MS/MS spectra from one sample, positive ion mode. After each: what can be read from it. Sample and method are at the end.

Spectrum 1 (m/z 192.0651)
ion at 192.0650, 999 precursor / ion at 177.0414, 25 C9H7NO3+• / ion at 174.0911, 26 / ion at 174.0549, 145 C10H8NO2+ / ion at 164.0694, 63 C9H10NO2+ / ion at 150.0907, 24
ion at 146.0598, 216 C9H8NO+ / ion at 144.0652, 34 / ion at 132.0887, 25 / ion at 75.0262, 214
Annotation: C10H10NO3+; most likely C10H9NO3 as [M+H]+. No structure assigned. RT = 499 s.
Possible structures for C10H9NO3 [M+H]+ (probability): 0.19 (2-oxo-2,3-dihydro-1H-indol-3-yl)acetic acid, O=C(O)CC1C(O)=Nc2ccccc21 | 0.05 7-hydroxy-2,6-dimethylisoindole-4,5-dione, CC1=C(O)c2cn(C)cc2C(=O)C1=O | 0.76 something else

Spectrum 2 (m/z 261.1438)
ion at 261.1444, 278 precursor / ion at 244.1173, 225 C11H18NO5+ / ion at 198.1121, 220 C10H16NO3+ / ion at 132.1017, 999 C6H14NO2+ / ion at 130.0861, 44 / ion at 130.0497, 183 C5H8NO3+
ion at 86.0962, 858 C5H12N+ / ion at 84.0806, 37 / ion at 84.0442, 200 C4H6NO+
Annotation: C11H20N2O5, seen as [M+H]+. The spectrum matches gamma-Glutamylleucine, CC(C)CC(NC(=O)CCC(N)C(=O)O)C(=O)O (MSI level 2). Stereochemistry is not determined. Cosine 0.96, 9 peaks. RT = 500 s

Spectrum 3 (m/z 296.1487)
ion at 296.1486, 999 precursor / ion at 237.0752, 169 C12H13O5+ / ion at 144.1017, 31 / ion at 135.0439, 28 / ion at 107.0488, 61 C7H7O+ / ion at 85.0282, 807 C4H5O2+
ion at 60.0809, 139 C3H10N+
Annotation: The ion is C15H22NO5+. RT = 501 s

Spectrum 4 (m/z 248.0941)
ion at 189.0577, 261 C8H13O3S+ / ion at 188.0735, 93 C8H14NO2S+ / ion at 164.0375, 92 C5H10NO3S+ / ion at 162.0216, 314 C5H8NO3S+ / ion at 148.0602, 232 C5H10NO4+ / ion at 130.0497, 999 C5H8NO3+
ion at 122.0267, 106 C3H8NO2S+ / ion at 102.0547, 158 C4H8NO2+ / ion at 84.0443, 129 C4H6NO+ / ion at 67.0542, 167 C5H7+
Annotation: C10H18NO4S+; most likely C10H17NO4S as [M+H]+. No structure assigned. Class: Carboxylic acids and derivatives. RT = 504 s.
Possible structures for C10H17NO4S [M+H]+ (probability): 0.39 2-acetamido-3-(2-hydroxycyclopentyl)sulfanylpropanoic acid, CC(=O)NC(CSC1CCCC1O)C(=O)O | 0.61 something else

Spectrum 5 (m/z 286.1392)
ion at 268.1288, 32 / ion at 240.1337, 999 C11H18N3O3+ / ion at 198.1235, 54 C9H16N3O2+ / ion at 172.0717, 40 C6H10N3O3+ / ion at 155.0448, 125 C6H7N2O3+ / ion at 127.0500, 439 C5H7N2O2+
ion at 99.0552, 71 C4H7N2O+ / ion at 86.0963, 583 C5H12N+ / ion at 85.0282, 54 C4H5O2+ / ion at 83.0490, 56 C5H7O+
Annotation: C12H20N3O5+; most likely C12H19N3O5 as [M+H]+. No structure assigned. RT = 504 s

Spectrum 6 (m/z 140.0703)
ion at 140.0704, 999 precursor / ion at 138.0548, 45 / ion at 122.0600, 40 C7H8NO+ / ion at 116.9719, 63 / ion at 116.9657, 53 / ion at 112.0754, 25 C6H10NO+
ion at 99.0438, 49 C5H7O2+ / ion at 98.0599, 583 C5H8NO+ / ion at 94.0650, 27 C6H8N+ / ion at 94.0367, 41
Annotation: The ion is C7H10NO2+. RT = 505 s

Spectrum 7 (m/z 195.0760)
ion at 195.0770, 999 precursor / ion at 177.0658, 404 C9H9N2O2+ / ion at 167.0696, 82 / ion at 153.0545, 159 C8H9O3+ / ion at 149.0712, 293 C8H9N2O+ / ion at 139.0863, 81 C7H11N2O+
ion at 133.0758, 936 C8H9N2+ / ion at 131.0601, 111 C8H7N2+ / ion at 122.0835, 77 / ion at 121.0761, 79 C7H9N2+
Annotation: The ion is C9H11N2O3+. RT = 510 s

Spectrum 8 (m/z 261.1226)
ion at 261.1227, 999 precursor / ion at 233.1280, 111 C13H17N2O2+ / ion at 201.0540, 17 / ion at 155.0812, 109 C7H11N2O2+ (piece *C1N=C(O)C2CCCN2C1=O) / ion at 154.0734, 22 / ion at 147.0437, 33 C9H7O2+
ion at 136.0755, 392 C8H10NO+ tyrosine immonium / ion at 107.0489, 119 C7H7O+ hydroxybenzyl / ion at 98.0598, 27 C5H8NO+ / ion at 70.0651, 436 C4H8N+ pyrrolinium (proline/pyrrolidine immonium)
Annotation: Level 2: cyclo(tyrosyl-prolyl) | C14H16N2O3 | [M+H]+ | O=C1C(Cc2ccc(O)cc2)N=C(O)C2CCCN12. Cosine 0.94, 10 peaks. RT = 511 s

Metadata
Source: Homo sapiens
Preparation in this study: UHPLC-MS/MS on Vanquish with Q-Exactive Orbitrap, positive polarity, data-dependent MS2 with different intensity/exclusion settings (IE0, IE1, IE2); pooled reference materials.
Treatment: smokers
Method: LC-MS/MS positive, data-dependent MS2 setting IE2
Material: urine
Data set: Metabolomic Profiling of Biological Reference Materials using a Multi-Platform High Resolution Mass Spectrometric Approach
